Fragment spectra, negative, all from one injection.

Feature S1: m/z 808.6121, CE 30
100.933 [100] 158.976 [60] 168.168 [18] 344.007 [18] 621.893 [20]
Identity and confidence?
No annotation. Retention time: 19.0 min.

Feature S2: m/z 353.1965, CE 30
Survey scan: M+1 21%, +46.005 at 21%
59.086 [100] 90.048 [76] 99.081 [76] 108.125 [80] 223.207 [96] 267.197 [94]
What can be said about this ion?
Ion formula C19H29O6-; adduct and structure open. Retention time: 21.7 min.
Candidates for C17H26O4 [M+CH3COO]-, with the chance of each: 6-Gingerol, CCCCCC(O)CC(=O)CCc1ccc(O)c(OC)c1 (0.15); other (0.85)
Peak formulas, by exact mass: 267.197 = C16H27O3- loss of C3H2O3; 223.207 = C15H27O- loss of C4H2O5; 99.081 = C6H11O-; 90.048 = C7H6-•; 59.086 = C4H11-

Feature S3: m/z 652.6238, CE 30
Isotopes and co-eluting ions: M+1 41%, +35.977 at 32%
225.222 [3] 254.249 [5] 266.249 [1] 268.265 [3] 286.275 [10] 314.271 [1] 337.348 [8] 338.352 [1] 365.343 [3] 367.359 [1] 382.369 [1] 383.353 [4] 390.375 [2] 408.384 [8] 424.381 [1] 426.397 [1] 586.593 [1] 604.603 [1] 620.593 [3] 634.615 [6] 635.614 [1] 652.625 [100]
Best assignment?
Ion formula C41H82NO4-; adduct and structure open. Class: Sphingolipids. Retention time: 18.7 min.
Peak formulas, by exact mass: 652.625 = C41H82NO4- (precursor); 634.615 = C41H80NO3- loss of H2O; 604.603 = C40H78NO2- loss of CH4O2; 586.593 = C40H76NO- loss of CH6O3; 408.384 = C26H50NO2-; 383.353 = C24H47O3-; 382.369 = C24H48NO2-; 365.343 = C24H45O2-; 337.348 = C23H45O-; 286.275 = C17H36NO2-; 268.265 = C17H34NO-; 266.249 = C17H32NO-; 254.249 = C16H32NO-; 225.222 = C15H29O-

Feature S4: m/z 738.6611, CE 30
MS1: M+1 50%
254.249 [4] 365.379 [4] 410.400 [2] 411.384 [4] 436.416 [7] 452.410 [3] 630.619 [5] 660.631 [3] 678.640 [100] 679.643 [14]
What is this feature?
Ion formula C45H88NO6-; adduct and structure open. Class: Sphingolipids. Retention time: 19.2 min.
Peak formulas, by exact mass: 678.640 = C43H84NO4- loss of C2H4O2; 630.619 = C42H80NO2- loss of C3H8O4; 436.416 = C28H54NO2-; 365.379 = C25H49O-; 254.249 = C16H32NO-

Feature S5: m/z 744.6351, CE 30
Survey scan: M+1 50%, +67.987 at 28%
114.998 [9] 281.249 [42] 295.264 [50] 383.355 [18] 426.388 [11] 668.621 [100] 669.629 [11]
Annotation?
Precursor ion composition C43H86NO8-; no structure assigned. Retention time: 17.9 min.
Peak formulas, by exact mass: 668.621 = C41H82NO5- loss of C2H4O3; 383.355 = C27H45N-•; 295.264 = C19H35O2-; 281.249 = C18H33O2-

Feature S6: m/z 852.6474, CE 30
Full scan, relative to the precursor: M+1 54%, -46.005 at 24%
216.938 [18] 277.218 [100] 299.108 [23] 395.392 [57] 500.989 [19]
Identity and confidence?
Ion formula C49H91NO8P-; adduct and structure open. Class: Glycerophospholipids. Retention time: 18.9 min.
Peak formulas, by exact mass: 299.108 = C21H15O2-; 277.218 = C18H29O2-

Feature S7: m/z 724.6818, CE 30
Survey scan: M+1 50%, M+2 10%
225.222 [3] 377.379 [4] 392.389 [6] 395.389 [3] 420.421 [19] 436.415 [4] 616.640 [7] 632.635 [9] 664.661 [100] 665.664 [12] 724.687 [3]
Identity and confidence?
Ion formula C45H90NO5-; adduct and structure open. Class: Sphingolipids. Retention time: 19.8 min.
Peak formulas, by exact mass: 724.687 = C45H90NO5- (precursor); 664.661 = C43H86NO3- loss of C2H4O2; 632.635 = C42H82NO2- loss of C3H8O3; 616.640 = C42H82NO- loss of C3H8O4; 420.421 = C28H54NO-; 392.389 = C26H50NO-

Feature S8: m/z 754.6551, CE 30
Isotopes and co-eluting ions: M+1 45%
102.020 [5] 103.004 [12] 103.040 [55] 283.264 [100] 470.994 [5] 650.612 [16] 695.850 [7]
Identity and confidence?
Ion C45H88NO7-; neutral C43H85NO5, RDBE 2; structure open. Retention time: 18.3 min.
Peak formulas, by exact mass: 283.264 = C18H35O2-; 103.040 = C4H7O3-; 103.004 = C3H3O4-; 102.020 = C3H4NO3-

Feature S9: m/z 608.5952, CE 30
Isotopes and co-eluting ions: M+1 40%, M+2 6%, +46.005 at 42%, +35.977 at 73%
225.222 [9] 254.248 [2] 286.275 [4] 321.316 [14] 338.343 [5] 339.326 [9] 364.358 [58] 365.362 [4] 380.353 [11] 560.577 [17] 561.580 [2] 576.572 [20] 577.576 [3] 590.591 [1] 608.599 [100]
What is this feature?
Lipid Cer 39:0;O2 (C39H79NO3, [M-H]-); chains and positions are not fixed. Retention time: 18.2 min.
Peak formulas, by exact mass: 608.599 = C39H78NO3- (precursor); 576.572 = C38H74NO2- loss of CH4O; 560.577 = C38H74NO- loss of CH4O2; 380.353 = C24H46NO2-; 364.358 = C24H46NO-; 339.326 = C22H43O2-; 338.343 = C22H44NO-; 321.316 = C22H41O-; 286.275 = C17H36NO2-; 225.222 = C15H29O-

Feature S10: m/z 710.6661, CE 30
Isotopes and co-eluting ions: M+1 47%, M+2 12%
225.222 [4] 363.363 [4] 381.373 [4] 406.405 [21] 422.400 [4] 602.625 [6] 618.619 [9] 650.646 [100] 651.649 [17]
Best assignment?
Ion formula C44H88NO5-; adduct and structure open. Class: Sphingolipids. Retention time: 19.4 min.
Peak formulas, by exact mass: 650.646 = C42H84NO3- loss of C2H4O2; 618.619 = C41H80NO2- loss of C3H8O3; 602.625 = C41H80NO- loss of C3H8O4; 422.400 = C27H52NO2-; 406.405 = C27H52NO-; 363.363 = C25H47O-

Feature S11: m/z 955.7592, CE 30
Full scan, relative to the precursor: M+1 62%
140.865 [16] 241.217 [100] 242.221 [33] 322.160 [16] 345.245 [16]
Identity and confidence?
Unknown. Retention time: 20.2 min.

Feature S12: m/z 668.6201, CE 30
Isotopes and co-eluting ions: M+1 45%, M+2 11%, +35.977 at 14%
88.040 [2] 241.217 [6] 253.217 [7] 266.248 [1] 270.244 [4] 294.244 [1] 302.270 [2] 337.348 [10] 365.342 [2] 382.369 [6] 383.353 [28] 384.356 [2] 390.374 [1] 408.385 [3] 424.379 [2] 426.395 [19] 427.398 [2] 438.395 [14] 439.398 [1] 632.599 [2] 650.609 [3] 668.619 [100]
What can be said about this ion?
Lipid Cer 41:0;O4 (C41H83NO5, [M-H]-); chains and positions are not fixed. Retention time: 17.9 min.
Peak formulas, by exact mass: 668.619 = C41H82NO5- (precursor); 650.609 = C41H80NO4- loss of H2O; 632.599 = C41H78NO3- loss of 2 H2O; 438.395 = C27H52NO3-; 426.395 = C26H52NO3-; 424.379 = C26H50NO3-; 408.385 = C26H50NO2-; 383.353 = C24H47O3-; 382.369 = C24H48NO2-; 365.342 = C24H45O2-; 337.348 = C23H45O-; 302.270 = C17H36NO3-; 294.244 = C18H32NO2-; 270.244 = C16H32NO2-; 253.217 = C16H29O2-; 241.217 = C15H29O2-; 88.040 = C3H6NO2-

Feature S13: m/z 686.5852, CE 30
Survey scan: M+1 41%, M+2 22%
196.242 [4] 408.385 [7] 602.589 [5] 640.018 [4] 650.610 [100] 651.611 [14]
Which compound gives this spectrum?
Ion formula C41H81ClNO4-; adduct and structure open. This ion alone may not settle the call. Retention time: 18.3 min.
Peak formulas, by exact mass: 650.610 = C41H80NO4- loss of HCl; 602.589 = C40H76NO2- loss of CH5ClO2; 408.385 = C26H50NO2-

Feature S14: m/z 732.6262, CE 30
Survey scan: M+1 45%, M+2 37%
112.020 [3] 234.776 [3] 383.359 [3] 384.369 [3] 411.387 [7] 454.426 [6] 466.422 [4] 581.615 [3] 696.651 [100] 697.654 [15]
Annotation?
Ion formula C43H87ClNO5-; adduct and structure open. This ion alone may not settle the call. Retention time: 18.8 min.
Peak formulas, by exact mass: 696.651 = C43H86NO5- loss of HCl; 454.426 = C28H56NO3-

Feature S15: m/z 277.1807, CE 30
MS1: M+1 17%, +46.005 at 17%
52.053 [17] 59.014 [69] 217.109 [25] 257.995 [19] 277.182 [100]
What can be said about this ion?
Ion formula C17H25O3-; adduct and structure open. Retention time: 18.9 min.
Peak formulas, by exact mass: 277.182 = C17H25O3- (precursor); 59.014 = C2H3O2-

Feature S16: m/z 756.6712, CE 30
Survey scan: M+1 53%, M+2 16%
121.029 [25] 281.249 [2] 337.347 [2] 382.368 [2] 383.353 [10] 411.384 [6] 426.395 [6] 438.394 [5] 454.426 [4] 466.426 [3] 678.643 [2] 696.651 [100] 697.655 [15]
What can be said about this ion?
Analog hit: Cer 42:0;O4 | [M+CH3COO]- | delta +14.0157 | +CH2. 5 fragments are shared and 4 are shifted. That gives C43H87NO5 ([M+CH3COO]-). Suggests one more CH2 (methylated form or homolog). The link is tentative. Retention time: 18.8 min.
Peak formulas, by exact mass: 696.651 = C43H86NO5- loss of C2H4O2; 438.394 = C27H52NO3-; 426.395 = C26H52NO3-; 383.353 = C24H47O3-; 382.368 = C24H48NO2-; 337.347 = C23H45O-; 281.249 = C18H33O2-

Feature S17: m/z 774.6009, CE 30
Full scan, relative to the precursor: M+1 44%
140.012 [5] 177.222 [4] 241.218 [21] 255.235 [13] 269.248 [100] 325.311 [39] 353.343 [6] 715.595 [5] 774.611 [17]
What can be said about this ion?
Lipid: PE 17:0_21:0 (C43H86NO8P, [M-H]-). The spectrum gives chain length, not branching or attachment site. Retention time: 18.0 min.
Peak formulas, by exact mass: 353.343 = C23H45O2-; 325.311 = C21H41O2-; 269.248 = C17H33O2-; 241.218 = C15H29O2-; 140.012 = C2H7NO4P-

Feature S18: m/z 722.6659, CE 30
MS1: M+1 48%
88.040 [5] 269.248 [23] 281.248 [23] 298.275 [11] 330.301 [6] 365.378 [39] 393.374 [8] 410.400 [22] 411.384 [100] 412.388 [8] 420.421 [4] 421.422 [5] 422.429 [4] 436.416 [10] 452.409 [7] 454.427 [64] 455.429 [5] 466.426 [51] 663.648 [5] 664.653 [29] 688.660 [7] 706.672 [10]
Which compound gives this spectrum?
Lipid Cer 45:1;O4 (C45H89NO5, [M-H]-); chains and positions are not fixed. Retention time: 19.5 min.
Peak formulas, by exact mass: 466.426 = C29H56NO3-; 454.427 = C28H56NO3-; 436.416 = C28H54NO2-; 411.384 = C26H51O3-; 410.400 = C26H52NO2-; 393.374 = C26H49O2-; 365.378 = C25H49O-; 330.301 = C19H40NO3-; 298.275 = C18H36NO2-; 281.248 = C18H33O2-; 269.248 = C17H33O2-; 88.040 = C3H6NO2-

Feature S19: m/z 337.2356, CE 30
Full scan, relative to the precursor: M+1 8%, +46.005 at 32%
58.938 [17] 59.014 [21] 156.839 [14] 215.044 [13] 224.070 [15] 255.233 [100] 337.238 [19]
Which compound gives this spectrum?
Ion formula C18H34NaO4-; adduct and structure open. This ion alone may not settle the call. Retention time: 20.4 min.
Peak formulas, by exact mass: 337.238 = C18H34NaO4- (precursor); 255.233 = C16H31O2- loss of C2H3NaO2; 59.014 = C2H3O2-

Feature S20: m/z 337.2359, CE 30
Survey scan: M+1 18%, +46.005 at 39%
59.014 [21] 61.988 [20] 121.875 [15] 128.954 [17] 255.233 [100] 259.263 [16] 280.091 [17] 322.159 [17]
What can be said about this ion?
Unassigned. Retention time: 19.4 min.

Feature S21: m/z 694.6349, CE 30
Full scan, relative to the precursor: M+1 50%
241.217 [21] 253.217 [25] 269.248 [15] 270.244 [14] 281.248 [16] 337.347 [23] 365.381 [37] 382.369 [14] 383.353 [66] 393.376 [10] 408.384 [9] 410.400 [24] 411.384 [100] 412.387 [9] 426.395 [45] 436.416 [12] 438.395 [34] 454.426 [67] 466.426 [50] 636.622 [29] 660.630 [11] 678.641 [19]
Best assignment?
Ion formula C43H84NO5-; adduct and structure open. Retention time: 18.8 min.
Peak formulas, by exact mass: 466.426 = C29H56NO3-; 454.426 = C28H56NO3-; 438.395 = C27H52NO3-; 436.416 = C28H54NO2-; 426.395 = C26H52NO3-; 411.384 = C26H51O3-; 410.400 = C26H52NO2-; 408.384 = C26H50NO2-; 383.353 = C24H47O3-; 382.369 = C24H48NO2-; 337.347 = C23H45O-; 281.248 = C18H33O2-; 270.244 = C16H32NO2-; 269.248 = C17H33O2-; 253.217 = C16H29O2-; 241.217 = C15H29O2-

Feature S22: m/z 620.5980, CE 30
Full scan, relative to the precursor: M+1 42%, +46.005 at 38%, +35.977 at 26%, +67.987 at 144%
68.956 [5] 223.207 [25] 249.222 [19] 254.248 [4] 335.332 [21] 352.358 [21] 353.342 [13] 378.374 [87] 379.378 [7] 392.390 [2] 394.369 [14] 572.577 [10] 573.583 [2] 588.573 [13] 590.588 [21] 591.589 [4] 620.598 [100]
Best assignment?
Ion formula C40H78NO3-; adduct and structure open. Class: Sphingolipids. Retention time: 18.3 min.
Peak formulas, by exact mass: 620.598 = C40H78NO3- (precursor); 590.588 = C39H76NO2- loss of CH2O; 588.573 = C39H74NO2- loss of CH4O; 572.577 = C39H74NO- loss of CH4O2; 394.369 = C25H48NO2-; 378.374 = C25H48NO-; 353.342 = C23H45O2-; 352.358 = C23H46NO-; 335.332 = C23H43O-; 254.248 = C16H32NO-; 249.222 = C17H29O-; 223.207 = C15H27O-

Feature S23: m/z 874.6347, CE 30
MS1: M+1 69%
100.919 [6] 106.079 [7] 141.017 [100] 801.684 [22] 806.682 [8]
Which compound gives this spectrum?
Unassigned. Retention time: 18.3 min.

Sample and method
Organism or sample type: Caenorhabditis elegans
MS platform: Thermo Orbitrap ID-X Tribrid
Preparation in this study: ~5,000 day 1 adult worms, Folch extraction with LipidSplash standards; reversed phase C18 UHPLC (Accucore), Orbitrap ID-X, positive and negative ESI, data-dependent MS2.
Sample metadata: material: whole worms (day 1 adults); genotype: wild type; time: day 1 adult; method: negative mode lipidomics, C18; medium: NGM plates with OP50, 51 mM NaCl
Study: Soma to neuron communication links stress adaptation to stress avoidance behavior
